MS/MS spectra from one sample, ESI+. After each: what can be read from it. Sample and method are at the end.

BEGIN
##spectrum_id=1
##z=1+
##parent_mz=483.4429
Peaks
57.0709 (95) [C4H9+]
71.0865 (100) [C5H11+]
85.1021 (81) [C6H13+]
89.0604 (44)
101.0604 (51) [C5H9O2+]
111.0447 (66) [C6H7O2+]
129.0548 (59) [C6H9O3+]
133.0865 (30)
147.0658 (40) [C6H11O4+]
297.2438 (16) [C18H33O3+]
END
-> Ion C30H59O4+, likely [M+H]+ of C30H58O4; structure open. Likely class: Fatty Acyls. RT = 89 s.
Ranked candidates for C30H58O4 [M+H]+: bis(10-methylundecyl) hexanedioate, CC(C)CCCCCCCCCOC(=O)CCCCC(=O)OCCCCCCCCCC(C)C 24%; didodecyl hexanedioate, CCCCCCCCCCCCOC(=O)CCCCC(=O)OCCCCCCCCCCCC 9%; bis(2-ethyldecyl) hexanedioate, CCCCCCCCC(CC)COC(=O)CCCCC(=O)OCC(CC)CCCCCCCC 5%; bis(2-butyloctyl) hexanedioate, CCCCCCC(CCCC)COC(=O)CCCCC(=O)OCC(CCCC)CCCCCC 4%; something else 58%

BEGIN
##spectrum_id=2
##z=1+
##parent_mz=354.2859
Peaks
59.0501 (22) [C3H7O+]
87.0448 (12) [C4H7O2+]
103.0760 (100) [C5H11O2+]
175.1332 (6) [C9H19O3+]
END
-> Ion C17H40NO6+, likely [M+NH4]+ of C17H36O6; structure open. Likely class: Organooxygen compounds. RT = 96 s.
Ranked candidates for C17H36O6 [M+NH4]+: CCCCOCCOCCOCOCCOCCOCCCC 42%; something else 58%

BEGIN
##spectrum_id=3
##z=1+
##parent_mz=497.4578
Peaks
57.0708 (79) [C4H9+]
71.0864 (100) [C5H11+]
85.1019 (62) [C6H13+]
101.0603 (47) [C5H9O2+]
102.0921 (17)
111.0446 (43) [C6H7O2+]
129.0552 (49) [C6H9O3+]
147.0654 (32) [C6H11O4+]
260.1860 (29)
297.2421 (19) [C18H33O3+]
END
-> Composition C31H61O4+; not identified further. Likely class: Fatty Acyls. RT = 104 s

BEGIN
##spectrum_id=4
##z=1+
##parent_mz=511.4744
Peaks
57.0708 (76) [C4H9+]
59.0613 (11)
71.0864 (100) [C5H11+]
85.1020 (71) [C6H13+]
89.0604 (15)
101.0603 (38) [C5H9O2+]
111.0445 (36) [C6H7O2+]
129.0551 (43) [C6H9O3+]
147.0655 (39) [C6H11O4+]
311.2592 (28) [C19H35O3+]
END
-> Composition C32H63O4+; not identified further. Likely class: Fatty Acyls. RT = 104 s

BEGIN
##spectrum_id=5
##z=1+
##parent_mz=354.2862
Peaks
59.0501 (22) [C3H7O+]
87.0448 (12) [C4H7O2+]
103.0760 (100) [C5H11O2+]
104.0793 (4)
175.1331 (6) [C9H19O3+]
END
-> Ion C17H40NO6+, likely [M+NH4]+ of C17H36O6; structure open. Likely class: Organooxygen compounds. RT = 105 s.
Ranked candidates for C17H36O6 [M+NH4]+: CCCCOCCOCCOCOCCOCCOCCCC 42%; something else 58%

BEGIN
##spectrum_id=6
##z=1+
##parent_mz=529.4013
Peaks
57.0709 (4)
59.0613 (7)
70.0660 (13) [C4H8N+]
88.0764 (5) [C4H10NO+]
112.1127 (18) [C7H14N+]
358.2743 (10) [C23H36NO2+]
413.3163 (8) [C26H41N2O2+]
487.3542 (28) [C29H47N2O4+ loss of C3H6]
488.3585 (5)
529.4012 (100) [C32H53N2O4+ precursor]
END
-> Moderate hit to Rocuronium, C1CC2CC(O)C(N3CCOCC3)CC2(C)C2CCC3(C)C(CC([N+]4(CC=C)CCCC4)C3OC(C)=O)C12; C32H53N2O4 as [M]+. The formula is firmer than the structure. (Steroids and steroid derivatives). RT = 108 s

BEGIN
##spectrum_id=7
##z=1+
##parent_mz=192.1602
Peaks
59.0501 (12) [C3H7O+]
98.0971 (44) [C6H12N+ loss of C3H10O3]
114.0919 (4) [C6H12NO+ loss of C3H10O2]
116.1075 (16) [C6H14NO+ loss of C3H8O2]
149.0236 (23)
150.0269 (8)
156.1386 (25) [C9H18NO+ loss of 2 H2O]
174.1492 (92) [C9H20NO2+ loss of H2O]
175.1525 (6)
192.1599 (100) [C9H22NO3+ precursor]
END
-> [M+H]+ of C9H21NO3. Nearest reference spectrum Triisopropanolamine, CC(O)CN(CC(C)O)CC(C)O; the fit is partial, so an isomer is as likely. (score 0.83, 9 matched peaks). RT = 109 s

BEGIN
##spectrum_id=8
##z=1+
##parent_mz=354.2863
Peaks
59.0500 (22) [C3H7O+]
87.0448 (12) [C4H7O2+]
103.0760 (100) [C5H11O2+]
175.1331 (6) [C9H19O3+]
END
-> Ion C17H40NO6+, likely [M+NH4]+ of C17H36O6; structure open. Likely class: Organooxygen compounds. RT = 113 s.
Ranked candidates for C17H36O6 [M+NH4]+: CCCCOCCOCCOCOCCOCCOCCCC 42%; something else 58%

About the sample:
Organism: Homo sapiens
Acquired on: Q-Exactive
Preparation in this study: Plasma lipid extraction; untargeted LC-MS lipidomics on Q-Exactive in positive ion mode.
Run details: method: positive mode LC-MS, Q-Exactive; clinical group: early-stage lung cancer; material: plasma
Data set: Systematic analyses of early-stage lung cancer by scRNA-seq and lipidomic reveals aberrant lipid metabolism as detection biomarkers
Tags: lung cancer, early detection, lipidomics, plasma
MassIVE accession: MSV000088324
